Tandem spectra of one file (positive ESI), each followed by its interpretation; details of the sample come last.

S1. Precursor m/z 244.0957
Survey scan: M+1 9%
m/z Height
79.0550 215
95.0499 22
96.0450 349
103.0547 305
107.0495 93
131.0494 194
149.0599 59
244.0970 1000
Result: Ion formula C14H14NO3+; adduct and structure open. Class: Phenylpropanoic acids. Observed at 4.0 min.
Possible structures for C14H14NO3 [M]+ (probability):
- 2-(3-hydroxypyridin-1-ium-1-yl)-3-phenylpropanoate, O=C(O)C(Cc1ccccc1)[n+]1cccc(O)c1 0.30
- other 0.70
Peak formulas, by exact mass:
- 79.0550 C6H7+
- 95.0499 C6H7O+
- 96.0450 C5H6NO+
- 103.0547 C8H7+
- 107.0495 C7H7O+
- 131.0494 C9H7O+
- 149.0599 C9H9O2+ (loss of C5H5NO)
- 244.0970 C14H14NO3+ precursor

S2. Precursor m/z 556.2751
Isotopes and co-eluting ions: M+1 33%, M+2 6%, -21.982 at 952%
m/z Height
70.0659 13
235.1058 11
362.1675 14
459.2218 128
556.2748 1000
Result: Ion C26H39N5NaO7+, likely [M+Na]+ of C26H39N5O7; structure open. This ion alone may not settle the call. Observed at 3.9 min.
Peak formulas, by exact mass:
- 70.0659 C4H8N+
- 235.1058 C10H16N2NaO3+
- 362.1675 C13H24N5O7+
- 459.2218 C21H32N4NaO6+ (loss of C5H7NO)
- 556.2748 C26H39N5NaO7+ precursor

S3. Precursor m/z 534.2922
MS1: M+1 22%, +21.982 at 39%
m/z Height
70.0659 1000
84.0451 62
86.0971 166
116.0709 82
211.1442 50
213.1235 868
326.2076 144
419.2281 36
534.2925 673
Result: Ion C26H40N5O7+, likely [M+H]+ of C26H39N5O7; structure open. Observed at 4.1 min.
Peak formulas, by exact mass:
- 70.0659 C4H8N+
- 84.0451 C4H6NO+
- 86.0971 C5H12N+
- 116.0709 C5H10NO2+
- 211.1442 C11H19N2O2+
- 213.1235 C10H17N2O3+
- 326.2076 C16H28N3O4+
- 534.2925 C26H40N5O7+ precursor

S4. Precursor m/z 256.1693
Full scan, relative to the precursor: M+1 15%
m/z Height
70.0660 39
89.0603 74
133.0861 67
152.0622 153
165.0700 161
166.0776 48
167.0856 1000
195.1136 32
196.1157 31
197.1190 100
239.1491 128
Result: Ion formula C17H22NO+; adduct and structure open. Class: Benzene and substituted derivatives. Observed at 3.8 min.
Peak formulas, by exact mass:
- 152.0622 C12H8+•
- 167.0856 C13H11+ (loss of C4H11NO)

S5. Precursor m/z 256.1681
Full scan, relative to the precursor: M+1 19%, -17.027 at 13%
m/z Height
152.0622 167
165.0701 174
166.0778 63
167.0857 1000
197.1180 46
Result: Ion formula C17H22NO+; adduct and structure open. Class: Benzene and substituted derivatives. Observed at 4.1 min.
Peak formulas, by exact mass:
- 152.0622 C12H8+•
- 167.0857 C13H11+ (loss of C4H11NO)

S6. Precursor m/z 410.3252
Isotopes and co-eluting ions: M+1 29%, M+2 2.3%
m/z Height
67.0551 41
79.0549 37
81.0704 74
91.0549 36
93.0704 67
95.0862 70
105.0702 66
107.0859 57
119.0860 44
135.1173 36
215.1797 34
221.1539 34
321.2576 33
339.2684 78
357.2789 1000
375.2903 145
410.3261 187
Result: Tentative: ChenoDeoxyCholic acid (C24H40O4, [M+NH4]+), CC(CCC(=O)O)C1CCC2C3C(O)CC4CC(O)CCC4(C)C3CCC12C, or a close isomer. Could also be Deoxycholic acid (CC(CCC(=O)O)C1CCC2C3CCC4CC(O)CCC4(C)C3CC(O)C12C). Compound class: Lipids and lipid-like molecules / Steroids and steroid derivatives. Observed at 3.7 min.
Peak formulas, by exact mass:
- 67.0551 C5H7+
- 79.0549 C6H7+
- 81.0704 C6H9+
- 91.0549 C7H7+
- 93.0704 C7H9+
- 95.0862 C7H11+
- 105.0702 C8H9+
- 107.0859 C8H11+
- 119.0860 C9H11+
- 135.1173 C10H15+
- 215.1797 C16H23+
- 221.1539 C14H21O2+
- 321.2576 C24H33+ (loss of H11NO4)
- 339.2684 C24H35O+ (loss of H9NO3)
- 357.2789 C24H37O2+ (loss of 2 H2O + NH3)
- 375.2903 C24H39O3+ (loss of H2O + NH3)
- 410.3261 C24H44NO4+ precursor

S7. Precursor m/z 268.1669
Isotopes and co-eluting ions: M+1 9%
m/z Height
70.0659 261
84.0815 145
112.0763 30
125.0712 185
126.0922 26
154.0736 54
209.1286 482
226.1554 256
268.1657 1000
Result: Ion C13H22N3O3+, likely [M+H]+ of C13H21N3O3; structure open. Class: Carboxylic acids and derivatives. Observed at 4.0 min.
Possible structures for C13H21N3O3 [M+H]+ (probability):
- CC(=O)NCCCCC1NC(=O)C2CCCN2C1=O (in silico) 0.21
- other 0.79
Peak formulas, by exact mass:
- 70.0659 C4H8N+
- 84.0815 C5H10N+
- 112.0763 C6H10NO+
- 125.0712 C6H9N2O+
- 126.0922 C7H12NO+
- 154.0736 C7H10N2O2+•
- 209.1286 C11H17N2O2+ (loss of C2H5NO)
- 226.1554 C11H20N3O2+ (loss of C2H2O)
- 268.1657 C13H22N3O3+ precursor

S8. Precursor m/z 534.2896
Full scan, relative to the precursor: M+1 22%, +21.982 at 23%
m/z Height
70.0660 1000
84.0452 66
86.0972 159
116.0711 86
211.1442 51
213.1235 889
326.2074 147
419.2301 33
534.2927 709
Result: Ion C26H40N5O7+, likely [M+H]+ of C26H39N5O7; structure open. Observed at 4.0 min.
Peak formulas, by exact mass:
- 70.0660 C4H8N+
- 84.0452 C4H6NO+
- 86.0972 C5H12N+
- 116.0711 C5H10NO2+
- 211.1442 C11H19N2O2+
- 213.1235 C10H17N2O3+
- 326.2074 C16H28N3O4+
- 534.2927 C26H40N5O7+ precursor

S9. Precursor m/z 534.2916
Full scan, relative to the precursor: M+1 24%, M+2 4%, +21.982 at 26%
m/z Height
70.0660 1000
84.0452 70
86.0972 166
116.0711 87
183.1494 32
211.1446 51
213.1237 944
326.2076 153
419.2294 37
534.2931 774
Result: Ion C26H40N5O7+, likely [M+H]+ of C26H39N5O7; structure open. Observed at 4.0 min.
Peak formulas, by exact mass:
- 70.0660 C4H8N+
- 84.0452 C4H6NO+
- 86.0972 C5H12N+
- 116.0711 C5H10NO2+
- 211.1446 C11H19N2O2+
- 213.1237 C10H17N2O3+
- 326.2076 C16H28N3O4+
- 534.2931 C26H40N5O7+ precursor

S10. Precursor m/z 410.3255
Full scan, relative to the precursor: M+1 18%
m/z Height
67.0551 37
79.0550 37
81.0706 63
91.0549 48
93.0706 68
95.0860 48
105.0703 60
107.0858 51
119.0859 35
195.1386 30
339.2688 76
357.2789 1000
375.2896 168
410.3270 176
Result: ChenoDeoxyCholic acid, C24H40O4, [M+NH4]+, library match (level 2). SMILES CC(CCC(=O)O)C1CCC2C3C(O)CC4CC(O)CCC4(C)C3CCC12C Alternative with the same formula: Deoxycholic acid (CC(CCC(=O)O)C1CCC2C3CCC4CC(O)CCC4(C)C3CC(O)C12C). (Steroids and steroid derivatives). Observed at 3.6 min.
Peak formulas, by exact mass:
- 67.0551 C5H7+
- 79.0550 C6H7+
- 81.0706 C6H9+
- 91.0549 C7H7+
- 93.0706 C7H9+
- 95.0860 C7H11+
- 105.0703 C8H9+
- 107.0858 C8H11+
- 119.0859 C9H11+
- 195.1386 C12H19O2+
- 339.2688 C24H35O+ (loss of H9NO3)
- 357.2789 C24H37O2+ (loss of 2 H2O + NH3)
- 375.2896 C24H39O3+ (loss of H2O + NH3)
- 410.3270 C24H44NO4+ precursor

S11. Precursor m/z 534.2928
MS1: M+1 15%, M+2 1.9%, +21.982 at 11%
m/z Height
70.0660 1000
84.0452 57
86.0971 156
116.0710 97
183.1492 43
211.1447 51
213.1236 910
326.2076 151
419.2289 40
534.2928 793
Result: Ion C26H40N5O7+, likely [M+H]+ of C26H39N5O7; structure open. Observed at 3.9 min.
Peak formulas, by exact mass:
- 70.0660 C4H8N+
- 84.0452 C4H6NO+
- 86.0971 C5H12N+
- 116.0710 C5H10NO2+
- 183.1492 C10H19N2O+
- 211.1447 C11H19N2O2+
- 213.1236 C10H17N2O3+
- 326.2076 C16H28N3O4+
- 419.2289 C21H31N4O5+
- 534.2928 C26H40N5O7+ precursor

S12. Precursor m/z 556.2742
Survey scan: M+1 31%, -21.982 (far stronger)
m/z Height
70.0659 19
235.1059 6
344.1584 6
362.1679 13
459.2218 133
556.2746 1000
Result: Ion C26H39N5NaO7+, likely [M+Na]+ of C26H39N5O7; structure open. This ion alone may not settle the call. Observed at 3.8 min.
Peak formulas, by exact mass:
- 70.0659 C4H8N+
- 235.1059 C10H16N2NaO3+
- 459.2218 C21H32N4NaO6+ (loss of C5H7NO)
- 556.2746 C26H39N5NaO7+ precursor

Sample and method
Sample origin: Homo sapiens
Instrument: Thermo Q Exactive HF hybrid Orbitrap
Material: feces
Time: infancy
Clinical group: not peanut allergic (tolerant)
Sample: chromatography: HILIC; SeQuant ZIC-pHILIC (150 x 2.1 mm,5um); allergic infant: Tolerant infant
Title: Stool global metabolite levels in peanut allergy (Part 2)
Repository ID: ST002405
